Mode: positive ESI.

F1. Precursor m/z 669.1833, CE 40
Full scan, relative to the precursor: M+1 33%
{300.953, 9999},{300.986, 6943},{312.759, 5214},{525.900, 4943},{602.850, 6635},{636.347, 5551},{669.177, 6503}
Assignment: Unknown. Elutes at 3.1 min.

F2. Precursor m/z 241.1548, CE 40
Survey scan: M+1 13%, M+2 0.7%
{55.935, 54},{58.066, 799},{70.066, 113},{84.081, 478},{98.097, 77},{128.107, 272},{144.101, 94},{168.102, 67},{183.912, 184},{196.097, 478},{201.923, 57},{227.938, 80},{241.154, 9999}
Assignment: Composition C12H21N2O3+; not identified further. Likely class: Carboxylic acids and derivatives. Confidence 1.00. Elutes at 3.2 min.
Peak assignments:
- 58.066 C3H8N+
- 70.066 C4H8N+
- 84.081 C5H10N+
- 98.097 C6H12N+
- 128.107 C7H14NO+
- 144.101 C7H14NO2+ loss of C5H7NO
- 168.102 C9H14NO2+ loss of C3H7NO
- 196.097 C10H14NO3+ loss of C2H7N
- 241.154 precursor
Possible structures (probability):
- N,N-dimethyl-prolyl-proline, C[N+]1(C)CCCC1C(=O)N1CCCC1C(=O)O as [M]+: 30%
- CN(C)CCC=CC(=O)N1CCCC1C(=O)O as [M+H]+ (in silico): 3%
- other: 67%

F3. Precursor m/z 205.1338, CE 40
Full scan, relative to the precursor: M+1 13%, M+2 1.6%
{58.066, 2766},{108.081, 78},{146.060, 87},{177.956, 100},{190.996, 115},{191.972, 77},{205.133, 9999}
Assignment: Ion C12H17N2O+, likely [M+H]+ of C12H16N2O; structure open. Confidence 0.93. Elutes at 3.2 min.
Peak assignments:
- 58.066 C3H8N+
- 205.133 precursor
Possible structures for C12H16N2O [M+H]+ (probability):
- N-Methylcytisine, CN1CC2CC(C1)c1cccc(=O)n1C2: 49%
- other: 51%

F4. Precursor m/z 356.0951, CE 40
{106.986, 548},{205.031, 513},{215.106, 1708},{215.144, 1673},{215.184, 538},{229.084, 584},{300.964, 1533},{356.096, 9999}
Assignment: Not annotated. Elutes at 3.2 min.

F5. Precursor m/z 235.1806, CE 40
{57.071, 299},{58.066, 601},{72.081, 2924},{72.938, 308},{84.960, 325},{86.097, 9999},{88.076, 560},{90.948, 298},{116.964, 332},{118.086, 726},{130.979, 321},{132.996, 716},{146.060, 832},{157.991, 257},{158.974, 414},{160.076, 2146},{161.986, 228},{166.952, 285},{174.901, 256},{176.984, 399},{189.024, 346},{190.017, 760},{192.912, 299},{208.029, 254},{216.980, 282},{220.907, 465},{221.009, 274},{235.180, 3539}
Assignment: Ion C14H23N2O+, likely [M+H]+ of C14H22N2O; structure open. Confidence 0.97. Elutes at 3.2 min.
Peak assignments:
- 58.066 C3H8N+
- 72.081 C4H10N+
- 86.097 C5H12N+
- 88.076 C4H10NO+
- 235.180 precursor

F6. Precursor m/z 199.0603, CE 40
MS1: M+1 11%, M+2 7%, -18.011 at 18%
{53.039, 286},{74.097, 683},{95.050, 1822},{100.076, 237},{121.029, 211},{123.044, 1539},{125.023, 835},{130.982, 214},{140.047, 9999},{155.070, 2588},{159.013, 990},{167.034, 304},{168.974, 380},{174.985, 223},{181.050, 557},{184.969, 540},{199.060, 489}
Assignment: C9H10O5, seen as [M+H]+. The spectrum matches Syringic acid, COc1cc(C(=O)O)cc(OC)c1O (MSI level 2). Elutes at 3.3 min.
Peak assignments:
- 53.039 C4H5+
- 95.050 C6H7O+
- 121.029 C7H5O2+ loss of C2H6O3
- 123.044 C7H7O2+ loss of C2H4O3
- 125.023 C6H5O3+ loss of C3H6O2
- 140.047 C7H8O3+•
- 155.070 C8H11O3+ loss of CO2
- 167.034 C8H7O4+ loss of CH4O
- 181.050 C9H9O4+ loss of H2O
- 199.060 precursor

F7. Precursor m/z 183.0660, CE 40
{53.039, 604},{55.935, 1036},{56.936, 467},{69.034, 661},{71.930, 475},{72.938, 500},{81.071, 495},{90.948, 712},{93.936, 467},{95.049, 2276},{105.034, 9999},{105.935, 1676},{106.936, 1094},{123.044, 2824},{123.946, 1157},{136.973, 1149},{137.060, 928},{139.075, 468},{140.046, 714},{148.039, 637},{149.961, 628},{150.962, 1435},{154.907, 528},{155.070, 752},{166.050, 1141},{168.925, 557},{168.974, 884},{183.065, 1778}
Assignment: Composition C9H11O4+; not identified further. Confidence 0.92. Elutes at 3.3 min.
Peak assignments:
- 53.039 C4H5+
- 69.034 C4H5O+
- 81.071 C6H9+
- 95.049 C6H7O+ loss of C3H4O3
- 105.034 C7H5O+ loss of C2H6O3
- 123.044 C7H7O2+ loss of C2H4O2
- 137.060 C8H9O2+ loss of CH2O2
- 139.075 C8H11O2+ loss of CO2
- 155.070 C8H11O3+ loss of CO
- 183.065 precursor

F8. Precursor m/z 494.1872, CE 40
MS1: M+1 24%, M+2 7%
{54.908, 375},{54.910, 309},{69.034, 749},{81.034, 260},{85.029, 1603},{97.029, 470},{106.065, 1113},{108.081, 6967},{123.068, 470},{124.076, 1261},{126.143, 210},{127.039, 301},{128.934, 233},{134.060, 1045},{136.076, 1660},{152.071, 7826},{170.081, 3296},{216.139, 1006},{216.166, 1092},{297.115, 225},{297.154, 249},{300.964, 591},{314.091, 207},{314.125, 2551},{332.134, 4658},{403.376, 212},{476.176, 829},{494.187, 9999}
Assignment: Composition C20H32NO13+; not identified further. Likely class: Pyridines and derivatives. Confidence 1.00. Elutes at 3.3 min.
Peak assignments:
- 69.034 C4H5O+
- 85.029 C4H5O2+
- 97.029 C5H5O2+
- 106.065 C7H8N+
- 108.081 C7H10N+
- 124.076 C7H10NO+
- 134.060 C8H8NO+
- 136.076 C8H10NO+
- 152.071 C8H10NO2+
- 170.081 C8H12NO3+
- 216.139 C14H18NO+
- 314.125 C14H20NO7+
- 332.134 C14H22NO8+
- 476.176 C20H30NO12+ loss of H2O
- 494.187 precursor

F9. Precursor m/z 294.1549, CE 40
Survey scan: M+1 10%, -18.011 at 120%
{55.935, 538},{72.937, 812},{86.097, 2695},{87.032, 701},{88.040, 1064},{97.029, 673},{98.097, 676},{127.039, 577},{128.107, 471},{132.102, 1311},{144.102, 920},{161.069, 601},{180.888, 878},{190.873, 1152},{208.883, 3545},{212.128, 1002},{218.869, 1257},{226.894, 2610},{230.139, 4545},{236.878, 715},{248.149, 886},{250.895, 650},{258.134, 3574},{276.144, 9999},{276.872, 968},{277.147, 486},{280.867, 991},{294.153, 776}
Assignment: Composition C12H24NO7+; not identified further. Confidence 1.00. Elutes at 3.3 min.
Peak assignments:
- 86.097 C5H12N+
- 88.040 C3H6NO2+
- 97.029 C5H5O2+
- 98.097 C6H12N+
- 127.039 C6H7O3+
- 128.107 C7H14NO+
- 132.102 C6H14NO2+
- 144.102 C7H14NO2+
- 212.128 C11H18NO3+ loss of CH6O4
- 230.139 C11H20NO4+ loss of CH2O2 + H2O
- 248.149 C11H22NO5+ loss of CH2O2
- 258.134 C12H20NO5+ loss of 2 H2O
- 276.144 C12H22NO6+ loss of H2O
- 294.153 precursor

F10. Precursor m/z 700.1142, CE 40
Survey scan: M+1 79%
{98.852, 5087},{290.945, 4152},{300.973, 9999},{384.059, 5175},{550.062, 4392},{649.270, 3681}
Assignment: Not annotated. Elutes at 3.4 min.

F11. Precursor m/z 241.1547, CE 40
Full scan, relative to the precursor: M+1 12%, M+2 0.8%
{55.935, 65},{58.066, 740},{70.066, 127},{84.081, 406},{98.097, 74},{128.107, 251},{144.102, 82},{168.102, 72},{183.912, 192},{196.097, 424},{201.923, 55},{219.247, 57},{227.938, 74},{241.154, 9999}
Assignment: Composition C12H21N2O3+; not identified further. Confidence 1.00. Elutes at 3.4 min.
Peak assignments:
- 58.066 C3H8N+
- 70.066 C4H8N+
- 84.081 C5H10N+
- 98.097 C6H12N+
- 128.107 C7H14NO+
- 144.102 C7H14NO2+ loss of C5H7NO
- 168.102 C9H14NO2+ loss of C3H7NO
- 196.097 C10H14NO3+ loss of C2H7N
- 241.154 precursor
Possible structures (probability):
- N,N-dimethyl-prolyl-proline, C[N+]1(C)CCCC1C(=O)N1CCCC1C(=O)O as [M]+: 30%
- CN(C)CCC=CC(=O)N1CCCC1C(=O)O as [M+H]+ (in silico): 3%
- other: 67%

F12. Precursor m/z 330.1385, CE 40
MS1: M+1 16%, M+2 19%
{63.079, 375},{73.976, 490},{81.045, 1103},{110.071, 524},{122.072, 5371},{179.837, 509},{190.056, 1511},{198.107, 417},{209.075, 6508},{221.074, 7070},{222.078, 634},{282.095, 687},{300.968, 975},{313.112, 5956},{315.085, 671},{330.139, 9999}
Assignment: Level 4: C16H19N5OS | [M+H]+. Elutes at 3.4 min.
Peak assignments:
- 81.045 C4H5N2+
- 110.071 C5H8N3+
- 122.072 C6H8N3+
- 190.056 C10H10N2S+•
- 198.107 C9H16N3S+
- 209.075 C10H13N2OS+
- 221.074 C11H13N2OS+
- 313.112 C16H17N4OS+ loss of NH3
- 330.139 precursor

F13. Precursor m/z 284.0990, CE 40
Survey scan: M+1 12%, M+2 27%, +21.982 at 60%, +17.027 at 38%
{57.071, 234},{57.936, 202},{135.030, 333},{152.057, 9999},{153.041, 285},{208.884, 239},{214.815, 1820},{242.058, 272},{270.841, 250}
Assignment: Ion C10H14N5O5+, likely [M+H]+ of C10H13N5O5; structure open. Likely class: Purine nucleosides. Confidence 0.96. Elutes at 3.4 min.
Peak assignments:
- 152.057 C5H6N5O+
Possible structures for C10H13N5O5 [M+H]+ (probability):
- Guanosine, Nc1nc2c(ncn2C2OC(CO)C(O)C2O)c(=O)[nH]1: 36%
- other: 64%

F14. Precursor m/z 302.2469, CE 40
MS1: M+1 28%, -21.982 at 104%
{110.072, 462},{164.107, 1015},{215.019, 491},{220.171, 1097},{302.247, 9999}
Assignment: Composition C20H32NO+; not identified further. Confidence 0.92. Elutes at 3.4 min.
Peak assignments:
- 164.107 C10H14NO+
- 220.171 C14H22NO+ loss of C6H10
- 302.247 precursor

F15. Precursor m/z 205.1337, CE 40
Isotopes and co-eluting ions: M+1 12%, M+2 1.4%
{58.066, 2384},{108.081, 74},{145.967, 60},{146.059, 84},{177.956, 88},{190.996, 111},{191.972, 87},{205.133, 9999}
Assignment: Ion C12H17N2O+, likely [M+H]+ of C12H16N2O; structure open. Confidence 0.93. Elutes at 3.4 min.
Peak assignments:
- 58.066 C3H8N+
- 205.133 precursor
Possible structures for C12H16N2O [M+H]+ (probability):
- N-Methylcytisine, CN1CC2CC(C1)c1cccc(=O)n1C2: 49%
- other: 51%

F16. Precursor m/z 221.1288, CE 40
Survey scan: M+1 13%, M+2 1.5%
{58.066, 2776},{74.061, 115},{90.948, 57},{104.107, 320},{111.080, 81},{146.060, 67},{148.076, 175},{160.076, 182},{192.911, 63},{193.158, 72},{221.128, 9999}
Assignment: Ion C12H17N2O2+, likely [M+H]+ of C12H16N2O2; structure open. Confidence 0.81. Elutes at 3.4 min.
Peak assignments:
- 58.066 C3H8N+
- 74.061 C3H8NO+
- 148.076 C9H10NO+ loss of C3H7NO
- 160.076 C10H10NO+ loss of C2H7NO
- 221.128 precursor
Possible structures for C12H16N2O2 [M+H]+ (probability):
- O=c1cccc2n1CC1CC2CN(CO)C1: 46%
- C[N+]1([O-])CC2CC(C1)c1cccc(=O)n1C2: 3%
- other: 51%

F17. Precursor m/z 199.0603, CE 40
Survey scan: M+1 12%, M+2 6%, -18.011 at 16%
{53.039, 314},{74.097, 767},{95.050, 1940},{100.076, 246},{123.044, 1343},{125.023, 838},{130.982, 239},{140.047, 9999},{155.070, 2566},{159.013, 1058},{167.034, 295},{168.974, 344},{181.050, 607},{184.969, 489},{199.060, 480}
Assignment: Syringic acid, C9H10O5, [M+H]+, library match (level 2). SMILES COc1cc(C(=O)O)cc(OC)c1O No standard was run, so an isomer is possible. Elutes at 3.4 min.
Peak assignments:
- 53.039 C4H5+
- 95.050 C6H7O+
- 123.044 C7H7O2+ loss of C2H4O3
- 125.023 C6H5O3+ loss of C3H6O2
- 140.047 C7H8O3+•
- 155.070 C8H11O3+ loss of CO2
- 167.034 C8H7O4+ loss of CH4O
- 181.050 C9H9O4+ loss of H2O
- 199.060 precursor

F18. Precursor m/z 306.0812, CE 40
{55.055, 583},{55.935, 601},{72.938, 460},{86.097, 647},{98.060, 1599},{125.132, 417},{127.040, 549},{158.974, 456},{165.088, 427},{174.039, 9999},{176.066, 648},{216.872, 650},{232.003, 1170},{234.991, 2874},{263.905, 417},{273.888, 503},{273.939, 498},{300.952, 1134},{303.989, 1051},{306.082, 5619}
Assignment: Ion C10H13N5NaO5+, likely [M+Na]+ of C10H13N5O5; structure open. Likely class: Purine nucleosides. Confidence 0.94. Elutes at 3.4 min.
Peak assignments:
- 55.055 C4H7+
- 98.060 C5H8NO+
- 127.040 C6H7O3+
- 174.039 C5H5N5NaO+
- 176.066 C5H10N3O4+
- 306.082 precursor
Possible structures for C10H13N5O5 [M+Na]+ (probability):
- Guanosine, Nc1nc2c(ncn2C2OC(CO)C(O)C2O)c(=O)[nH]1: 27%
- Crotonoside, Nc1nc(O)nc2c1ncn2C1OC(CO)C(O)C1O: 3%
- other: 70%

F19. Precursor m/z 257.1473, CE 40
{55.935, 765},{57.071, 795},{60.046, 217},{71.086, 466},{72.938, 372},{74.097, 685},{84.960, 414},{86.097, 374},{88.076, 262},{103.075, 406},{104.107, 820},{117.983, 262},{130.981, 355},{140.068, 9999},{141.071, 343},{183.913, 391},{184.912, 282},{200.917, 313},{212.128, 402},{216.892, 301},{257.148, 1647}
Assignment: Composition C10H22N2NaO4+; not identified further. Confidence 0.97. Elutes at 3.4 min.
Peak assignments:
- 57.071 C4H9+
- 71.086 C5H11+
- 74.097 C4H12N+
- 103.075 C5H11O2+
- 104.107 C5H14NO+
- 140.068 C5H11NNaO2+
- 257.148 precursor

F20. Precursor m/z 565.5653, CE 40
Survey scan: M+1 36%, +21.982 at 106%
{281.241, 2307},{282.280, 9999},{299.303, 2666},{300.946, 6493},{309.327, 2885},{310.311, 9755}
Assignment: Ion C36H73N2O2+, likely [M+H]+ of C36H72N2O2; structure open. Confidence 0.95. Elutes at 3.4 min.
Peak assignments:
- 282.280 C18H36NO+
- 309.327 C20H41N2+
- 310.311 C20H40NO+
Possible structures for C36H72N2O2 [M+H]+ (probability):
- N-[2-(hexadecanoylamino)ethyl]octadecanamide, CCCCCCCCCCCCCCCCCC(=O)NCCNC(=O)CCCCCCCCCCCCCCC: 30%
- CCCCCCCCCCCCCCCC(=O)NCCN(CC)C(=O)CCCCCCCCCCCCCCC (in silico): 5%
- other: 65%

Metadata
Species: Triticum aestivum
Instrument: Thermo Q Exactive HF-X Orbitrap
Strain: Zhoumai 22
Material: grain
Extract: 80% methanol
Method: positive polarity, C18
This injection: chromatography: Reversed phase; Thermo Hypersil GOLD C18 (100 x 2.1mm, 1.9um); sample source: wheat grains
Data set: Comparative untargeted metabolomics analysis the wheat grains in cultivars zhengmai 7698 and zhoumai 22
